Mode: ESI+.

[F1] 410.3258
m=357.2788 h=100 [C24H37O2+ (loss of 2 H2O + NH3)]
m=410.3262 h=27 [C24H44NO4+ precursor]
m=375.2897 h=11 [C24H39O3+ (loss of H2O + NH3)]
m=149.0230 h=9 [C8H5O3+]
m=339.2690 h=8 [C24H35O+ (loss of H9NO3)]
m=321.2571 h=4
m=393.2299 h=3
Annotation: [M+NH4]+ of C24H40O4: ChenoDeoxyCholic acid, CC(CCC(=O)O)C1CCC2C3C(O)CC4CC(O)CCC4(C)C3CCC12C, or an isomer much like it. Confidence 0.95. It comes off at 0.7 min.
Ranked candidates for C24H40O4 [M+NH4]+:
Deoxycholic acid, CC(CCC(=O)O)C1CCC2C3CCC4CC(O)CCC4(C)C3CC(O)C12C (0.30)
ChenoDeoxyCholic acid, CC(CCC(=O)O)C1CCC2C3C(O)CC4CC(O)CCC4(C)C3CCC12C (0.11)
Hyodeoxycholic acid, CC(CCC(=O)O)C1CCC2C3CC(O)C4CC(O)CCC4(C)C3CCC12C (0.09)
11beta,12beta-Dihydroxy-5beta-cholan-24-oic Acid, CC(CCC(=O)O)C1CCC2C3CCC4CCCCC4(C)C3C(O)C(O)C12C (0.05)
CC(CCC(=O)O)C1CCC2C3CCC4CC(O)CCC4(C)C3C(O)CC12C (0.05)
not listed (0.40)

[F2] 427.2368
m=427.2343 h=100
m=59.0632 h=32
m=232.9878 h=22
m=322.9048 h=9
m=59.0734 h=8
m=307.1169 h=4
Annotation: Unassigned. It comes off at 0.9 min.

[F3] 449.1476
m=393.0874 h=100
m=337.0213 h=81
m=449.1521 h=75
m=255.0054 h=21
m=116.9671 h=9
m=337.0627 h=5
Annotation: No annotation. It comes off at 1.0 min.

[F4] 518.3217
m=518.3235 h=100 [C26H49NO7P+ precursor]
m=184.0730 h=58 [C5H15NO4P+]
m=500.3096 h=13
m=501.2157 h=10
m=104.1081 h=6
m=86.1015 h=4
m=125.0008 h=4 [C2H6O4P+]
m=257.9886 h=2
m=501.2337 h=2
Annotation: LPC 18:3, C26H48NO7P, [M+H]+; lysophosphatidylcholine by its class-specific fragments. It comes off at 1.0 min.

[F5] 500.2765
m=500.2783 h=100 [C25H43NO7P+ precursor]
m=359.2579 h=37 [C23H35O3+ (loss of C2H8NO4P)]
m=482.2635 h=18
m=482.2919 h=15
m=459.1955 h=6
m=131.0858 h=4 [C10H11+]
m=232.9798 h=3
m=277.1378 h=3
m=441.9806 h=3
m=62.0636 h=3
Annotation: lysophosphatidylethanolamine; LPE 20:5; C25H42NO7P; [M+H]+. The chain is known only by its carbons and double bonds. It comes off at 1.1 min.

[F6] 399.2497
m=399.2502 h=100 [C18H40O7P+ precursor]
m=299.1618 h=47 [C12H28O6P+ (loss of C6H12O)]
m=199.0732 h=34 [C6H16O5P+]
m=101.0960 h=5 [C6H13O+]
m=143.0091 h=5
m=338.9681 h=4
m=57.0737 h=3
m=83.0848 h=3 [C6H11+]
m=98.9855 h=3
m=125.0017 h=2
Annotation: Neutral formula C18H39O7P ([M+H]+); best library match Tri(butoxyethyl)phosphate, SMILES CCCCOCCOP(=O)(OCCOCCCC)OCCOCCCC. It comes off at 1.2 min.

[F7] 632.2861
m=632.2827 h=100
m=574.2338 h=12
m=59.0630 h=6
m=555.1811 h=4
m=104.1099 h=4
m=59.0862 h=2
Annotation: No annotation. It comes off at 1.3 min.

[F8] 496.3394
m=496.3389 h=100 [C24H51NO7P+ precursor]
m=184.0734 h=77 [C5H15NO4P+]
m=478.3284 h=32 [C24H49NO6P+ (loss of H2O)]
m=104.1084 h=19
m=125.0002 h=7 [C2H6O4P+]
m=313.2733 h=6 [C19H37O3+ (loss of C5H14NO4P)]
m=86.0984 h=5
m=494.7657 h=4
m=258.1095 h=3
Annotation: lysophosphatidylcholine; LPC 16:0; C24H50NO7P; [M+H]+. Branching and the place of the chain on the backbone are not determined. It comes off at 1.6 min.

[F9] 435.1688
m=435.1696 h=100 [C19H33O7P2+ precursor]
m=229.0027 h=80 [C5H11O6P2+]
m=183.0417 h=35
m=165.0313 h=28 [C5H10O4P+]
m=379.1065 h=15 [C15H25O7P2+ (loss of C4H8)]
m=117.0109 h=13
m=147.0209 h=12 [C5H8O3P+]
m=417.1618 h=6
m=159.0204 h=4 [C6H8O3P+]
m=135.0205 h=3 [C4H8O3P+]
Annotation: C19H33O7P2+; most likely C19H32O7P2 as [M+H]+. No structure assigned. Confidence 0.95. It comes off at 2.0 min.
Ranked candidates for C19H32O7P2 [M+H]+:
CC(C)(C)c1ccc(OP2OCC(CO)(COP(O)O)CO2)c(C(C)(C)C)c1 (in silico) (0.20)
not listed (0.80)

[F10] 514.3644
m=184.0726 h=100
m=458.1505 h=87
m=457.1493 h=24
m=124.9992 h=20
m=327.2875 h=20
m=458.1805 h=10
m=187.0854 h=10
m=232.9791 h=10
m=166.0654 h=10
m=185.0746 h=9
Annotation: No confident match or formula. It comes off at 2.0 min.

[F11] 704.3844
m=510.3542 h=100 [C36H45FN+ (loss of C8H6N2O4)]
m=184.0727 h=11 [C4H11FN3O4+]
m=492.3447 h=7 [C32H46NO3+]
Annotation: C44H51FN3O4+ fits the precursor and fragments; [M+H]+ of C44H50FN3O4. Structure not assigned. It comes off at 2.1 min.

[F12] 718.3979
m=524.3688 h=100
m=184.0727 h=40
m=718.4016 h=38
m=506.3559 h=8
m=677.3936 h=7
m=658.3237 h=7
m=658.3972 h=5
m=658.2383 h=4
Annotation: Unassigned. It comes off at 2.3 min.

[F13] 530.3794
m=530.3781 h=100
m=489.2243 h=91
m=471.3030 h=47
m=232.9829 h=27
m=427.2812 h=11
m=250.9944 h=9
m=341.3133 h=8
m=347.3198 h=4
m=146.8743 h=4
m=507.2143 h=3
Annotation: Not annotated. It comes off at 2.3 min.

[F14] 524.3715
m=524.3701 h=100 [C26H55NO7P+ precursor]
m=184.0737 h=51 [C5H15NO4P+]
m=506.3596 h=20 [C26H53NO6P+ (loss of H2O)]
m=104.1086 h=12
m=125.0005 h=4 [C2H6O4P+]
m=341.3050 h=3 [C21H41O3+ (loss of C5H14NO4P)]
m=86.0988 h=3
m=522.7130 h=2
Annotation: Lipid LPC 18:0 (C26H54NO7P, [M+H]+), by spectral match. It comes off at 2.4 min.

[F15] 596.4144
m=596.4155 h=100 [C33H58NO8+ precursor]
m=403.3553 h=79 [C27H47O2+ (loss of C6H11NO6)]
m=137.0594 h=23 [C8H9O2+]
m=543.3702 h=17 [C33H51O6+ (loss of 2 H2O + NH3)]
m=402.1998 h=8
m=468.3622 h=7
m=194.0675 h=4
m=401.1901 h=3
m=427.3560 h=3 [C29H47O2+ (loss of C4H11NO6)]
m=402.0898 h=3
Annotation: C33H58NO8+; most likely C33H54O8 as [M+NH4]+. No structure assigned. Confidence 0.93. It comes off at 2.9 min.

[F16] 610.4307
m=610.4298 h=100 [C34H60NO8+ precursor]
m=417.3714 h=91 [C28H49O2+ (loss of C6H11NO6)]
m=151.0755 h=48 [C9H11O2+]
m=557.3828 h=30 [C34H53O6+ (loss of 2 H2O + NH3)]
m=482.3749 h=12 [C32H50O3+•]
m=175.0753 h=5 [C11H11O2+]
m=441.3724 h=4 [C30H49O2+ (loss of C4H11NO6)]
m=593.4010 h=4
m=217.0858 h=3
Annotation: C34H60NO8+; most likely C34H56O8 as [M+NH4]+. No structure assigned. Confidence 1.00. It comes off at 3.1 min.
Ranked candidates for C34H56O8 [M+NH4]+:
Cc1c(OC2OC(C(=O)O)C(O)C(O)C2O)cc2c(c1C)OC(C)(CCCC(C)CCCC(C)CCCC(C)C)CC2 (in silico) (0.19)
not listed (0.81)

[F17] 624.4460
m=431.3878 h=100 [C29H51O2+ (loss of C6H11NO6)]
m=624.4451 h=50 [C35H62NO8+ precursor]
m=165.0909 h=43 [C10H13O2+]
m=607.4193 h=15 [C35H59O8+ (loss of NH3)]
Annotation: C35H62NO8+; most likely C35H58O8 as [M+NH4]+. No structure assigned. Likely class: Prenol lipids. Confidence 1.00. It comes off at 3.2 min.
Ranked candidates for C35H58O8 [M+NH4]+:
Cc1c(C)c2c(c(C)c1OC1OC(C(=O)O)C(O)C(O)C1O)CCC(C)(CCCC(C)CCCC(C)CCCC(C)C)O2 (in silico) (0.23)
not listed (0.77)

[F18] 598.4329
m=405.3722 h=100 [C27H49O2+ (loss of C6H11NO6)]
m=545.3852 h=21 [C33H53O6+ (loss of 2 H2O + NH3)]
m=545.4814 h=8
m=470.3723 h=7
m=471.3839 h=6 [C31H51O3+ (loss of C2H9NO5)]
m=429.3683 h=5
m=581.3825 h=5
m=581.4166 h=5
m=509.3546 h=5
m=527.3823 h=4
Annotation: C33H60NO8+; most likely C33H56O8 as [M+NH4]+. No structure assigned. Confidence 0.93. It comes off at 3.9 min.
Ranked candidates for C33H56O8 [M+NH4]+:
CCCCCCCCCCCCCCCCCCCCCc1cc(O)cc(OC2OC(C(=O)O)C(O)C(O)C2O)c1 (in silico) (0.21)
not listed (0.79)

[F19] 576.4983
m=559.4706 h=100 [C36H63O4+ (loss of NH3)]
m=279.2323 h=58 [C18H31O2+]
m=576.4993 h=49 [C36H66NO4+ precursor]
m=541.4583 h=19
m=558.4505 h=5
m=523.4455 h=5
m=209.1532 h=5 [C13H21O2+]
m=277.2184 h=3
Annotation: C36H66NO4+; most likely C36H62O4 as [M+NH4]+. No structure assigned. Confidence 0.97. It comes off at 4.1 min.

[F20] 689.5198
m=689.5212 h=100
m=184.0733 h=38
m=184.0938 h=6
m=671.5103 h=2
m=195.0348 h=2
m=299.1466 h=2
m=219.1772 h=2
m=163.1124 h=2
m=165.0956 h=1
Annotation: Not annotated. It comes off at 4.3 min.

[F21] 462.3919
m=444.3844 h=100 [C29H50NO2+ (loss of H2O)]
m=462.3935 h=78 [C29H52NO3+ precursor]
m=420.3587 h=30 [C27H48O3+•]
m=427.3602 h=12
m=341.0202 h=10
m=165.0911 h=10 [C10H13O2+]
m=205.1232 h=9 [C13H17O2+]
m=421.3011 h=9
m=151.0767 h=9
m=203.1064 h=6 [C13H15O2+]
Annotation: Ion formula C29H52NO3+; adduct and structure open. Confidence 0.94. It comes off at 4.3 min.

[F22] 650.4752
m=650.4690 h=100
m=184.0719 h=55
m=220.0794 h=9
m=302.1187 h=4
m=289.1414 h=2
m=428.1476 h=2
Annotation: phosphatidylcholine; PC 26:0; C34H68NO8P; [M+H]+. Only the total of carbons and double bonds is known. It comes off at 4.5 min.

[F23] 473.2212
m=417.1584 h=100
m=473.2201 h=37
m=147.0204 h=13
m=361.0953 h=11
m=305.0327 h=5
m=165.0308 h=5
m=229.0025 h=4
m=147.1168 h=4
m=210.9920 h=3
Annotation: Unknown. It comes off at 4.6 min.

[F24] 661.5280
m=661.5256 h=100 [C36H74N2O6P+ precursor]
m=184.0731 h=76 [C5H15NO4P+]
Annotation: SM 31:1;O2, C36H73N2O6P, [M+H]+; sphingomyelin by its class-specific fragments. It comes off at 4.7 min.

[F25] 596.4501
m=417.3719 h=100 [C28H49O2+ (loss of C6H13NO5)]
m=596.4549 h=60 [C34H62NO7+ precursor]
m=151.0765 h=49
m=543.4051 h=33 [C34H55O5+ (loss of 2 H2O + NH3)]
m=579.4199 h=13
m=180.0857 h=8 [C6H14NO5+]
m=441.3617 h=6
m=578.4533 h=4
Annotation: C34H62NO7+; most likely C34H58O7 as [M+NH4]+. No structure assigned. Confidence 0.96. It comes off at 4.7 min.
Ranked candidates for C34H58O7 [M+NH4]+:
Cc1c(OC2OC(CO)C(O)C(O)C2O)cc2c(c1C)OC(C)(CCCC(C)CCCC(C)CCCC(C)C)CC2 (in silico) (0.08)
Cc1c(C)c2c(c(C3OC(CO)C(O)C(O)C3O)c1O)CCC(C)(CCCC(C)CCCC(C)CCCC(C)C)O2 (0.05)
not listed (0.87)

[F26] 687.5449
m=687.5424 h=100 [C38H76N2O6P+ precursor]
m=627.3177 h=65
m=184.0732 h=53 [C5H15NO4P+]
m=646.2936 h=21
m=645.3256 h=19
Annotation: SM 33:2;O2, C38H75N2O6P, [M+H]+; sphingomyelin by its class-specific fragments. It comes off at 4.8 min.

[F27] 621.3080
m=621.3095 h=100 [C33H51O7P2+ precursor]
m=509.1851 h=31 [C25H35O7P2+ (loss of C8H16)]
m=565.2471 h=21 [C29H43O7P2+ (loss of C4H8)]
m=453.1222 h=9 [C21H27O7P2+ (loss of C12H24)]
m=223.0515 h=6 [C11H12O3P+]
m=279.1142 h=6 [C15H20O3P+]
m=335.1767 h=6 [C19H28O3P+]
m=271.2062 h=4 [C19H27O+]
m=433.1545 h=2 [C19H31O7P2+ (loss of C14H20)]
m=397.0612 h=2 [C17H19O7P2+]
Annotation: C33H51O7P2+; most likely C33H50O7P2 as [M+H]+. No structure assigned. Confidence 0.94. It comes off at 4.8 min.
Ranked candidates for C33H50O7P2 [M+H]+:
CC(C)(C)c1ccc(OP2OCC3(CO2)COP(=O)(Oc2ccc(C(C)(C)C)cc2C(C)(C)C)OC3)c(C(C)(C)C)c1 (0.30)
CC(C)(C)c1ccc(OP2(=O)OCC3(CO2)COP(=O)(c2ccc(C(C)(C)C)cc2C(C)(C)C)OC3)c(C(C)(C)C)c1 (in silico) (0.04)
not listed (0.66)

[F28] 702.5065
m=702.5055 h=100 [C38H73NO8P+ precursor]
m=184.0732 h=33 [C5H15NO4P+]
m=355.0716 h=12
m=445.1194 h=8
m=429.0899 h=8
m=371.0999 h=7
m=667.1707 h=4
m=341.0166 h=4
m=281.0493 h=3
m=266.9982 h=3
Annotation: Fragments are those of a phosphatidylcholine. Mass fits PC 30:2, C38H72NO8P, as [M+H]+. Only the total of carbons and double bonds is known. It comes off at 4.9 min.

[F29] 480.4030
m=463.3788 h=100 [C29H51O4+ (loss of NH3)]
m=445.3643 h=59
m=480.4009 h=37 [C29H54NO4+ precursor]
m=403.3560 h=25 [C27H47O2+ (loss of C2H7NO2)]
m=385.3447 h=21 [C27H45O+ (loss of C2H9NO3)]
m=127.0418 h=11
m=445.3900 h=10 [C29H51NO2+•]
m=137.0588 h=10 [C8H9O2+]
m=439.3567 h=8
m=167.0720 h=8
Annotation: C29H54NO4+; most likely C29H50O4 as [M+NH4]+. No structure assigned. Confidence 0.94. It comes off at 4.9 min.
Ranked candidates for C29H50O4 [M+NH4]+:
CC1=C(CCC(C)(O)CCCC(C)CCCC(C)CCCC(C)C)C(=O)C2(C)OC2(C)C1=O (0.16)
Alpha-Tocospiro A, CC(=O)C1(O)C(C)=C(C)C(=O)C12CCC(C)(CCCC(C)CCCC(C)CCCC(C)C)O2 (0.15)
CC1=C(C)C(=O)C2(CCC(C)(O)CCCC(C)CCCC(C)CCCC(C)C)OC2(C)C1=O (0.10)
CC1=C2CCC(C)(CCCC(C)CCCC(C)CCCC(C)C)OC23OC3(C)C(C)(O)C1=O (0.07)
CC(=O)C12OC(C)(CCCC(C)CCCC(C)CCCC(C)C)CCC1(O)C(=O)C(C)=C2C (0.05)
not listed (0.47)

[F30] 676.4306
m=184.0735 h=100 [C5H15NO4P+]
m=185.0763 h=17
m=616.1768 h=10
m=125.0000 h=5 [C2H6O4P+]
m=674.4027 h=3
Annotation: Level 3: PC O-30:8 | C38H62NO7P | [M+H]+. It comes off at 5.1 min.

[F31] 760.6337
m=184.0730 h=100 [C5H15NO4P+]
m=760.6313 h=73 [C42H87N3O6P+ precursor]
m=619.4693 h=11
m=125.0003 h=5 [C2H6O4P+]
m=86.0965 h=5 [C5H12N+]
m=702.5145 h=3
m=198.0896 h=3
Annotation: Ion formula C42H87N3O6P+; adduct and structure open. Confidence 0.95. It comes off at 5.1 min.

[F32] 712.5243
m=184.0731 h=100 [C5H15NO4P+]
m=701.5630 h=48
m=664.4642 h=36
m=540.4758 h=28 [C36H62NO2+ (loss of C4H13O5P)]
m=683.0159 h=26
m=518.5050 h=19
m=500.4803 h=14
m=701.5449 h=11
m=571.4716 h=7 [C37H63O4+ (loss of C3H12NO3P)]
m=674.0070 h=6
Annotation: Level 3: PC O-32:4 | C40H74NO7P | [M+H]+. It comes off at 5.2 min.

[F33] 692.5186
m=184.0723 h=100 [C9H12O4+•]
m=185.0771 h=36
m=186.0777 h=34
m=125.0031 h=5
m=187.0745 h=4
m=674.5591 h=4
Annotation: Fragments are those of a phosphatidylcholine. Mass fits PC 29:0, C37H74NO8P, as [M+H]+. Sum composition; the individual chains are not resolved. It comes off at 5.5 min.

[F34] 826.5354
m=826.5349 h=100 [C46H78NNaO8P+ precursor]
m=643.4690 h=15
m=767.4640 h=13 [C43H69NaO8P+ (loss of C3H9N)]
m=621.4839 h=2
m=808.5786 h=2
m=184.0716 h=1
m=146.9814 h=1 [C2H5NaO4P+]
m=768.5289 h=1
Annotation: C46H78NNaO8P+; most likely C46H78NO8P as [M+Na]+. No structure assigned. Confidence 0.99. It comes off at 5.5 min.

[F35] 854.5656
m=854.5665 h=100 [C50H81NO8P+ precursor]
m=184.0735 h=21 [C5H15NO4P+]
m=591.3958 h=4 [C38H56O3P+]
m=794.4868 h=3 [C47H71O8P+•]
m=757.5098 h=1
m=526.3265 h=1 [C28H49NO6P+]
m=125.0007 h=1 [C2H6O4P+]
m=810.5055 h=1
Annotation: phosphatidylcholine; PC 42:10; C50H80NO8P; [M+H]+. Sum composition; the individual chains are not resolved. It comes off at 5.5 min.

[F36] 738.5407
m=738.5451 h=100 [C42H77NO7P+ precursor]
m=597.4799 h=27
m=184.0743 h=16 [C5H15NO4P+]
m=679.4828 h=7
m=596.4769 h=4
m=555.4921 h=4
m=549.4706 h=3
m=595.4755 h=2
m=554.4855 h=2
m=500.3137 h=1 [C26H47NO6P+]
Annotation: ether phosphatidylcholine; PC O-34:5; C42H76NO7P; [M+H]+. It comes off at 5.6 min.

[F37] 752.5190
m=752.5188 h=100 [C40H76NNaO8P+ precursor]
m=693.4452 h=17 [C37H67NaO8P+ (loss of C3H9N)]
m=569.4521 h=13
m=547.4703 h=4
m=146.9815 h=2 [C2H5NaO4P+]
m=750.1159 h=1
m=750.1507 h=1
m=465.2373 h=1
m=184.0723 h=1
Annotation: C40H76NNaO8P+; most likely C40H76NO8P as [M+Na]+. No structure assigned. Confidence 0.95. It comes off at 5.6 min.

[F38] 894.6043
m=894.5960 h=100 [C53H85NO8P+ precursor]
m=184.0741 h=15 [C5H15NO4P+]
m=864.5455 h=7
m=876.4401 h=3
m=698.4714 h=3
m=613.5083 h=3
m=891.7743 h=2
m=752.5480 h=2
m=891.6921 h=1
m=877.5952 h=1
Annotation: Level 4: C53H85NO8P+. It comes off at 5.6 min.

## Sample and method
Sample origin: Homo sapiens
Method: QTOF positive mode
Material: plasma
Project: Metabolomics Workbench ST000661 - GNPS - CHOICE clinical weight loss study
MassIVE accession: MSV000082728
